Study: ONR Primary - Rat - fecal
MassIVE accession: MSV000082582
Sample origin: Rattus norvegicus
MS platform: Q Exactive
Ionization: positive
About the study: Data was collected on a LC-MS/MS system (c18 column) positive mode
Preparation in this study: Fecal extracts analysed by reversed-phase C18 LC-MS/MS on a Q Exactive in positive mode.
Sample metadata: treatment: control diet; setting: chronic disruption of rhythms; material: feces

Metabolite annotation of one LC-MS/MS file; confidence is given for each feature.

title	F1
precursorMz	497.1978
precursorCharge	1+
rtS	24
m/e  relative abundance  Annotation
394.2864  4
339.7501  5
204.0870  49  C8H14NO5+ HexNAc oxonium
186.0763  21  C8H12NO4+
168.0659  25  C8H10NO3+
158.1877  4
144.0656  16  C6H10NO3+
138.0550  100  C7H8NO2+
126.0547  54  C6H8NO2+
84.0444  6
//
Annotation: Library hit: (NAG)(NAM)-None; C19H32N2O13; [M+H]+; CC(=O)NC1C(OC2C(CO)OC(O)C(NC(C)=O)C2OC(C)C(=O)O)OC(CO)C(O)C1O.

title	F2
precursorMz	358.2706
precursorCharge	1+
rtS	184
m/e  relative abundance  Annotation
293.3298  4
227.1758  7  C12H23N2O2+
199.1803  38  C11H23N2O+
126.0914  27  C7H12NO+
86.0966  100  C5H12N+
//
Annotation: Composition C18H36N3O4+; not identified further. (p = 0.92).
Candidates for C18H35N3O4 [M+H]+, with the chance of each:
  Leu-leu-leu, CC(C)CC(N)C(=O)NC(CC(C)C)C(=O)NC(CC(C)C)C(=O)O 0.30
  Ile-Ile-Ile, CCC(C)C(N)C(=O)NC(C(=O)NC(C(=O)O)C(C)CC)C(C)CC 0.17
  Leu-Ile-Ile, CCC(C)C(NC(=O)C(NC(=O)C(N)CC(C)C)C(C)CC)C(=O)O 0.07
  Leu-Leu-Ile, CCC(C)C(NC(=O)C(CC(C)C)NC(=O)C(N)CC(C)C)C(=O)O 0.06
  Ile-Ile-Leu, CCC(C)C(N)C(=O)NC(C(=O)NC(CC(C)C)C(=O)O)C(C)CC 0.06
  none of these 0.34

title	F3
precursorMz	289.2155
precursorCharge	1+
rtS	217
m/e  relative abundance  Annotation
289.2159  83  C19H29O2+ (precursor)
271.2060  100  C19H27O+
253.1948  30  C19H25+
213.1643  33  C16H21+
149.1327  42  C11H17+
147.1169  76  C11H15+
145.1015  33  C11H13+
121.1013  23  C9H13+
120.0810  26
107.0858  24  C8H11+
95.0854  39  C7H11+
93.0699  35  C7H9+
90.9767  24
81.0703  34  C6H9+
//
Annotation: [M+H]+ of C19H28O2. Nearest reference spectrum androstanedione, CC12CCC3C(CCC4CC(=O)CCC43C)C1CCC2=O; the fit is partial, so an isomer is as likely. Could also be Dehydroepiandrosterone (CC12CCC3C(CC=C4CC(O)CCC43C)C1CCC2=O).

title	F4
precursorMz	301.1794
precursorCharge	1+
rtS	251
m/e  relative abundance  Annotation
301.1797  54  C19H25O3+ (precursor)
283.1691  100  C19H23O2+
255.2115  29
255.1741  47  C18H23O+
237.1638  45  C18H21+
197.1326  17  C15H17+
181.1008  24  C14H13+
169.1013  18  C13H13+
157.1014  22  C12H13+
147.1170  20  C11H15+
143.0858  21  C11H11+
131.0858  26  C10H11+
121.1012  17  C9H13+
95.0857  17  C7H11+
//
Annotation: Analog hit: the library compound | CC1(C(=O)O)CCCC2(C)C1CCC13CC(CCC21)C1(CO)OC31 | [M+H-H2O]+ | delta -16.0313 | -CH4. 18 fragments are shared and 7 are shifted. Ion formula C19H25O3+. The formula is firmer than the structure.

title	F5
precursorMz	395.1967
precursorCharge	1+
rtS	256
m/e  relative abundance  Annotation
395.1974  41  C23H27N2O4+ (precursor)
273.1314  5
272.1279  62  C16H18NO3+
271.1204  100  C16H17NO3+•
270.1127  6  C16H16NO3+
226.1231  10  C15H16NO+
212.1084  6
198.0910  6  C13H12NO+
124.0760  15  C7H10NO+
120.0807  7  C8H10N+
//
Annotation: Best ion formula, uncertain: C23H27N2O4+. (p = 0.81)

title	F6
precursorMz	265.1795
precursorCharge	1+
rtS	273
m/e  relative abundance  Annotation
265.1801  100  C16H25O3+ (precursor)
229.1599  11  C16H21O+
211.1491  31  C16H19+
151.0759  10
147.1176  11  C11H15+
145.1018  16  C11H13+
135.1172  10  C10H15+
133.1021  16  C10H13+
131.0860  11  C10H11+
121.1013  13
107.0862  10  C8H11+
97.0654  31  C6H9O+
93.0703  16  C7H9+
81.0702  16  C6H9+
//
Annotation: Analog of 3-Hydroxydecanoic acid (CCCCCCCC(O)CC(=O)O); mass difference +76.0313, +C6H4. (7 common, 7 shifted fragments) Ion C16H25O3+, neutral C16H24O3. The scaffold is a hypothesis.

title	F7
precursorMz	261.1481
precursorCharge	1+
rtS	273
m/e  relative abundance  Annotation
261.1487  32  C16H21O3+ (precursor)
243.1382  16  C16H19O2+
225.1270  6
215.1432  10  C15H19O+
148.0840  5
147.0807  100  C10H11O+
135.0806  9
121.0651  4
119.0858  10  C9H11+
//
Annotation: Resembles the [M+H]+ spectrum of 5-Methylmellein (Cc1ccc(O)c2c1CC(C)OC2=O, m/z 193.0859); the precursor differs by +C5H8. (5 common, 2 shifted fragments) Ion C16H21O3+, neutral C16H20O3. The formula is firmer than the structure.

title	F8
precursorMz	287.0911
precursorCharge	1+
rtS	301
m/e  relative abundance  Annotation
287.0910  100  C16H15O5+ (precursor)
241.1948  5
167.0342  78  C8H7O4+
147.0443  57  C9H7O2+
//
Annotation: Composition C16H15O5+; not identified further. (p = 1.00)

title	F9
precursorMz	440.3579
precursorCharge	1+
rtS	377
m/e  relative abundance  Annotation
423.3313  10  C22H47O7+
355.1638  6
283.1760  7  C12H27O7+
256.9268  5
229.2147  6
205.8658  5
177.1121  12  C8H17O4+
174.1638  5
133.0861  55  C6H13O3+
107.0860  6  C8H11+
89.0599  100  C4H9O2+
85.1013  32  C6H13+
71.0859  24  C5H11+
57.0703  11  C4H9+
//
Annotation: Ion C22H50NO7+, likely [M+NH4]+ of C22H46O7; structure open. Likely class: Organooxygen compounds. (p = 0.95).
Candidates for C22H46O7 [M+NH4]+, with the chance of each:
  CCCCCCCCCCOCCOCCOCCOCCOCCOCCO 0.45
  CC(C)CCCCCCCOCCOCCOCCOCCOCCOCCO 0.06
  none of these 0.49

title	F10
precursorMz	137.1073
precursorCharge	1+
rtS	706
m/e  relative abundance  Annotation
137.1071  100  C8H13N2+ (precursor)
121.0888  2  C8H11N+•
121.0759  4  C7H9N2+
120.0798  2
120.0557  1
119.0601  2
110.0790  2
109.0763  11  C6H9N2+
108.0805  4  C7H10N+
97.0763  9  C5H9N2+
96.0809  6  C6H10N+
96.0684  2
95.0607  7  C5H7N2+
80.0498  2  C5H6N+
//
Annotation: Composition C8H13N2+; not identified further. (p = 0.98)
